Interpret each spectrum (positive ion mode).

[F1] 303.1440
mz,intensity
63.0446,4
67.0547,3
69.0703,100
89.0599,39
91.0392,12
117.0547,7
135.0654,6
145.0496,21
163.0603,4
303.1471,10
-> Ion formula probably C14H23O7+. This ion alone may not settle the call. Estimated probability 0.66. RT 396 s.
Peak formulas, by exact mass: 303.1471 precursor; 163.0603 C6H11O5+; 145.0496 C6H9O4+; 135.0654 C5H11O4+; 117.0547 C5H9O3+; 91.0392 C3H7O3+; 89.0599 C4H9O2+; 69.0703 C5H9+; 63.0446 C2H7O2+

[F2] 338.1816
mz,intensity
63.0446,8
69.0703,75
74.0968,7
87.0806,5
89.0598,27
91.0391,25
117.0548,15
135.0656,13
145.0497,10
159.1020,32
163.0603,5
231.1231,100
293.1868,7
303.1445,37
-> Likely formula C14H24O8 ([M+NH4]+, ion C14H28NO8+). Class: Peptidomimetics. Estimated probability 0.99. RT 400 s.
Peak formulas, by exact mass: 303.1445 C14H23O7+ (loss of H2O + NH3); 231.1231 C11H19O5+; 163.0603 C6H11O5+; 159.1020 C8H15O3+; 145.0497 C6H9O4+; 135.0656 C5H11O4+; 117.0548 C5H9O3+; 91.0391 C3H7O3+; 89.0598 C4H9O2+; 87.0806 C5H11O+; 69.0703 C5H9+; 63.0446 C2H7O2+

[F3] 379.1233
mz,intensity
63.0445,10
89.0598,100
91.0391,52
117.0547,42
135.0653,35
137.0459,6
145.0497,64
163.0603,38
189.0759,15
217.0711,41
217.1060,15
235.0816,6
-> Ion formula probably C15H23O11+. Estimated probability 0.67. RT 410 s.
Peak formulas, by exact mass: 235.0816 C9H15O7+; 217.0711 C9H13O6+; 189.0759 C8H13O5+; 163.0603 C6H11O5+; 145.0497 C6H9O4+; 135.0653 C5H11O4+; 117.0547 C5H9O3+; 91.0391 C3H7O3+; 89.0598 C4H9O2+; 63.0445 C2H7O2+

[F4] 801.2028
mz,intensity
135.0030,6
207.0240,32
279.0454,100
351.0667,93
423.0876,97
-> Not annotated. RT 410 s.

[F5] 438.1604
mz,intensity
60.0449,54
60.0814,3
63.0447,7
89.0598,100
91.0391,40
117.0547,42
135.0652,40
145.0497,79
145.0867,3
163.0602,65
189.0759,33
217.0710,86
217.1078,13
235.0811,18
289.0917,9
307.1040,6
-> Ion formula probably C17H28NO12+. Estimated probability 0.77. RT 411 s.
Peak formulas, by exact mass: 307.1040 C12H19O9+; 289.0917 C12H17O8+; 235.0811 C9H15O7+; 217.1078 C10H17O5+; 217.0710 C9H13O6+; 189.0759 C8H13O5+; 163.0602 C6H11O5+; 145.0497 C6H9O4+; 135.0652 C5H11O4+; 117.0547 C5H9O3+; 91.0391 C3H7O3+; 89.0598 C4H9O2+; 63.0447 C2H7O2+; 60.0449 C2H6NO+

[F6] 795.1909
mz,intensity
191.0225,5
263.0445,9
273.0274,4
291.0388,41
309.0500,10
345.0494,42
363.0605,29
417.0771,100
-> Not annotated. RT 412 s.

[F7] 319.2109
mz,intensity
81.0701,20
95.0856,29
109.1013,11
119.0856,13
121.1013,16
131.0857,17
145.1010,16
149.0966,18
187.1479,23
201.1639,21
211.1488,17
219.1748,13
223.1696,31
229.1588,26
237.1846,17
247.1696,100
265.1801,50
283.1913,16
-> Likely formula C16H30O6 ([M+H]+, ion C16H31O6+). Class: Fatty Acyls. Estimated probability 0.97. RT 413 s.
Chance of each structure for C16H30O6 [M+H]+: 0.23 7,8-dihydroxyhexadecanedioic acid, O=C(O)CCCCCCCC(O)C(O)CCCCCC(=O)O; 0.77 other
Peak formulas, by exact mass: 283.1913 C16H27O4+ (loss of 2 H2O); 265.1801 C16H25O3+ (loss of 3 H2O); 247.1696 C16H23O2+ (loss of H8O4); 237.1846 C15H25O2+ (loss of CH6O4); 229.1588 C16H21O+ (loss of H10O5); 223.1696 C14H23O2+ (loss of C2H8O4); 219.1748 C15H23O+; 201.1639 C15H21+; 187.1479 C14H19+; 149.0966 C10H13O+; 145.1010 C11H13+; 131.0857 C10H11+; 119.0856 C9H11+; 109.1013 C8H13+; 95.0856 C7H11+; 81.0701 C6H9+

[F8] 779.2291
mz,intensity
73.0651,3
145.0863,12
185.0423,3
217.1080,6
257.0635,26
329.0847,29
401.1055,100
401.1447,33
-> No annotation. RT 414 s.

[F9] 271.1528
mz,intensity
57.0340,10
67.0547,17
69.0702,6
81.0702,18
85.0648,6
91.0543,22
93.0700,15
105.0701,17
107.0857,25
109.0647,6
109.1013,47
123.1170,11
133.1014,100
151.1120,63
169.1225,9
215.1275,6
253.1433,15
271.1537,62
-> Composition C14H23O5+; not identified further. Estimated probability 0.99. RT 415 s.
Peak formulas, by exact mass: 271.1537 precursor; 253.1433 C14H21O4+ (loss of H2O); 215.1275 C11H19O4+ (loss of C3H4O); 169.1225 C10H17O2+; 151.1120 C10H15O+; 123.1170 C9H15+; 109.1013 C8H13+; 109.0647 C7H9O+; 107.0857 C8H11+; 105.0701 C8H9+; 93.0700 C7H9+; 91.0543 C7H7+; 85.0648 C5H9O+; 81.0702 C6H9+; 69.0702 C5H9+; 67.0547 C5H7+; 57.0340 C3H5O+

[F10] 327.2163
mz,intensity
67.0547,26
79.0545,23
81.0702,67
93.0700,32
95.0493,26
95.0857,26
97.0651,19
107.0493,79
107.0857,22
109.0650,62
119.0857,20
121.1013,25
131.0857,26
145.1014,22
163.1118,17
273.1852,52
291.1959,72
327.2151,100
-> Unassigned. RT 419 s.

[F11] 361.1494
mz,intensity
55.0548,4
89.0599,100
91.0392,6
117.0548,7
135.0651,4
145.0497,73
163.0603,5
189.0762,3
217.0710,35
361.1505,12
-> Ion formula probably C16H25O9+. Estimated probability 0.60. RT 419 s.
Peak formulas, by exact mass: 361.1505 precursor; 217.0710 C9H13O6+; 163.0603 C6H11O5+; 145.0497 C6H9O4+; 117.0548 C5H9O3+; 91.0392 C3H7O3+; 89.0599 C4H9O2+; 55.0548 C4H7+

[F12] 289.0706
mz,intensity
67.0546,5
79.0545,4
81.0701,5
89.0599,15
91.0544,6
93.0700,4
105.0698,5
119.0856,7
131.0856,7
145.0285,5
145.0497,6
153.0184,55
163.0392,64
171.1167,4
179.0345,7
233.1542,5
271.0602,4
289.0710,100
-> Likely formula C15H12O6 ([M+H]+, ion C15H13O6+). Estimated probability 0.98. RT 423 s.
Chance of each structure for C15H12O6 [M+H]+: 0.07 Eriodictyol, O=C1CC(c2ccc(O)c(O)c2)Oc2cc(O)cc(O)c21; 0.05 2',3,4,4',6'-pentahydroxychalcone, O=C(C=Cc1ccc(O)c(O)c1)c1c(O)cc(O)cc1O; 0.88 other
Peak formulas, by exact mass: 289.0710 precursor; 271.0602 C15H11O5+ (loss of H2O); 179.0345 C9H7O4+; 163.0392 C9H7O3+; 153.0184 C7H5O4+; 145.0285 C9H5O2+; 105.0698 C8H9+; 93.0700 C7H9+; 91.0544 C7H7+; 79.0545 C6H7+; 67.0546 C5H7+

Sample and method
Mass spectrometer: Q Exactive
Method: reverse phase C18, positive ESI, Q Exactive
Extract: methanol-water 1:1
Material: Pickles
Dataset: Burger ingredients common human diet
